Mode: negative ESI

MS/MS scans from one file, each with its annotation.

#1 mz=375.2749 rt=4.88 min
m/z 253.2171, intensità 0.01 = C16H29O2-; m/z 265.2162, intensità 0.01; m/z 281.2478, intensità 0.01 = C18H33O2- (loss of C2H6O4); m/z 283.2281, intensità 0.04 = C17H31O3- (loss of C3H8O3); m/z 297.2435, intensità 0.02 = C18H33O3- (loss of C2H6O3); m/z 375.2754, intensità 1.00 = C20H39O6- precursor
Which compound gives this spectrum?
Likely formula C20H40O6 ([M-H]-, ion C20H39O6-). Class: Fatty Acyls. Estimated probability 0.93.

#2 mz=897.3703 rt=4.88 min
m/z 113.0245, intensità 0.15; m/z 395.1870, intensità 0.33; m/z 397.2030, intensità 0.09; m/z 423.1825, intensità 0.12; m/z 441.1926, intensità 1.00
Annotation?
Unknown.

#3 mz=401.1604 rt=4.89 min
m/z 73.0293, intensità 0.12 = C3H5O2-; m/z 117.0194, intensità 1.00 = C4H5O4-; m/z 197.1337, intensità 0.08 = C15H17-; m/z 213.1650, intensità 0.60 = C16H21-; m/z 257.1549, intensità 0.08 = C17H21O2-; m/z 311.1656, intensità 0.09 = C20H23O3- (loss of C2H2O4); m/z 357.1708, intensità 0.84 = C21H25O5- (loss of CO2); m/z 401.1595, intensità 0.87 = C22H25O7- precursor
Which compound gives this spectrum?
Composition C22H25O7-; not identified further. Estimated probability 0.96.

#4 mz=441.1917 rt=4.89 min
m/z 113.0246, intensità 0.25 = C5H5O3-; m/z 117.0196, intensità 0.02; m/z 365.1385, intensità 0.03; m/z 395.1866, intensità 0.61 = C24H27O5- (loss of CH2O2); m/z 397.2036, intensità 0.04; m/z 413.1960, intensità 0.02; m/z 423.1817, intensità 0.21 = C25H27O6- (loss of H2O); m/z 441.1922, intensità 1.00 = C25H29O7- precursor
Annotation?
Composition C25H29O7-; not identified further. Estimated probability 1.00.

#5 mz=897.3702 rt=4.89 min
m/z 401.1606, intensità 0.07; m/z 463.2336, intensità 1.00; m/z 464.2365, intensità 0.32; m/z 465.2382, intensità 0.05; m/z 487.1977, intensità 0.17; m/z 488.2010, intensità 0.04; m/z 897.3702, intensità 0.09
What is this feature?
No confident match or formula.

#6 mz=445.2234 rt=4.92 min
m/z 307.2067, intensità 0.04 = C22H27O-; m/z 309.1858, intensità 0.03 = C21H25O2-; m/z 325.2173, intensità 0.04 = C22H29O2-; m/z 351.1967, intensità 0.15 = C23H27O3- (loss of C2H6O4); m/z 369.2073, intensità 0.04 = C23H29O4- (loss of C2H4O3); m/z 371.1862, intensità 0.02 = C22H27O5- (loss of C3H6O2); m/z 383.1842, intensità 0.02; m/z 399.1354, intensità 0.08; m/z 413.1971, intensità 0.25 = C24H29O6- (loss of CH4O); m/z 445.2216, intensità 1.00 = C25H33O7- precursor
Identity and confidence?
Likely formula C25H34O7 ([M-H]-, ion C25H33O7-). Estimated probability 0.97.
Ranked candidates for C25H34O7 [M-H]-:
  Atranone U, COC1(C)OC2C(C)=CCC3=C(C(C)C)C(O)C(=O)OC3(C)CCC(C)=C3OC(=O)C1C32 (31%)
  COC(=O)C1CC2=CC(=O)CCC2(C)C23OC2CC2(C)C(CCC2(O)CCC(=O)O)C13C (9%)
  not listed (60%)

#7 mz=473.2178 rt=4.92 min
m/z 75.0086, intensità 0.09 = C2H3O3-; m/z 117.0192, intensità 0.03; m/z 293.1912, intensità 0.09 = C21H25O-; m/z 355.1917, intensità 0.05 = C22H27O4-; m/z 397.2021, intensità 0.05 = C24H29O5- (loss of C2H4O3); m/z 399.1809, intensità 0.07 = C23H27O6- (loss of C3H6O2); m/z 413.1966, intensità 0.08 = C24H29O6- (loss of C2H4O2); m/z 431.2077, intensità 0.88 = C24H31O7- (loss of C2H2O); m/z 445.2237, intensità 0.08 = C25H33O7- (loss of CO); m/z 473.2199, intensità 1.00 = C26H33O8- precursor
What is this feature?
Composition C26H33O8-; not identified further. Estimated probability 1.00.

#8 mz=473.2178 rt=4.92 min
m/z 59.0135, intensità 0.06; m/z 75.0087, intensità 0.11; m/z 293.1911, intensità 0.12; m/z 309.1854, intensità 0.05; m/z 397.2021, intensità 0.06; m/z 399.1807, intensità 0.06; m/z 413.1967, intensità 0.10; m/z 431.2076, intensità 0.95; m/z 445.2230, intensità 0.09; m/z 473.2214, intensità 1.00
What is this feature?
Unknown.

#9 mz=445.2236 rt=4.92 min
m/z 307.2069, intensità 0.04 = C22H27O-; m/z 309.1860, intensità 0.03 = C21H25O2-; m/z 325.2176, intensità 0.04 = C22H29O2-; m/z 351.1970, intensità 0.15 = C23H27O3- (loss of C2H6O4); m/z 369.2080, intensità 0.03 = C23H29O4- (loss of C2H4O3); m/z 371.1873, intensità 0.02 = C22H27O5- (loss of C3H6O2); m/z 383.1828, intensità 0.02; m/z 399.1361, intensità 0.05; m/z 413.1974, intensità 0.20 = C24H29O6- (loss of CH4O); m/z 445.2238, intensità 1.00 = C25H33O7- precursor
Annotation?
Likely formula C25H34O7 ([M-H]-, ion C25H33O7-). Estimated probability 0.97.
Ranked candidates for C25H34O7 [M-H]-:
  Atranone U, COC1(C)OC2C(C)=CCC3=C(C(C)C)C(O)C(=O)OC3(C)CCC(C)=C3OC(=O)C1C32 (31%)
  COC(=O)C1CC2=CC(=O)CCC2(C)C23OC2CC2(C)C(CCC2(O)CCC(=O)O)C13C (9%)
  not listed (60%)

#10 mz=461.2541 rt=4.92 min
m/z 151.0765, intensità 0.04 = C9H11O2-; m/z 176.0481, intensità 0.04 = C10H8O3-•; m/z 177.0560, intensità 0.07 = C10H9O3-; m/z 194.0588, intensità 0.04 = C10H10O4-•; m/z 208.0741, intensità 0.07 = C11H12O4-•; m/z 385.2395, intensità 0.05 = C24H33O4- (loss of C2H4O3); m/z 461.2567, intensità 1.00 = C26H37O7- precursor
What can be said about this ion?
Best ion formula, uncertain: C26H37O7-. Estimated probability 0.81.

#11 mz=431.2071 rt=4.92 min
m/z 75.0086, intensità 0.04 = C2H3O3-; m/z 281.1909, intensità 0.01 = C20H25O-; m/z 293.1911, intensità 0.06 = C21H25O-; m/z 309.1862, intensità 0.02 = C21H25O2-; m/z 337.1812, intensità 0.02 = C22H25O3- (loss of C2H6O4); m/z 343.1914, intensità 0.01 = C21H27O4- (loss of C3H4O3); m/z 355.1915, intensità 0.02 = C22H27O4- (loss of C2H4O3); m/z 371.1858, intensità 0.01 = C22H27O5- (loss of C2H4O2); m/z 399.1811, intensità 0.03 = C23H27O6- (loss of CH4O); m/z 431.2076, intensità 1.00 = C24H31O7- precursor
Best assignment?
Composition C24H31O7-; not identified further. Estimated probability 1.00.

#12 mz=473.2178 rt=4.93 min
m/z 75.0086, intensità 0.11 = C2H3O3-; m/z 281.1910, intensità 0.07 = C20H25O-; m/z 293.1909, intensità 0.17 = C21H25O-; m/z 309.1861, intensità 0.10 = C21H25O2-; m/z 337.1807, intensità 0.09 = C22H25O3-; m/z 343.1927, intensità 0.07 = C21H27O4-; m/z 399.1811, intensità 0.09 = C23H27O6- (loss of C3H6O2); m/z 413.1968, intensità 0.15 = C24H29O6- (loss of C2H4O2); m/z 431.2075, intensità 1.00 = C24H31O7- (loss of C2H2O); m/z 473.2205, intensità 0.52 = C26H33O8- precursor
Which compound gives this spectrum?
Composition C26H33O8-; not identified further. Estimated probability 1.00.
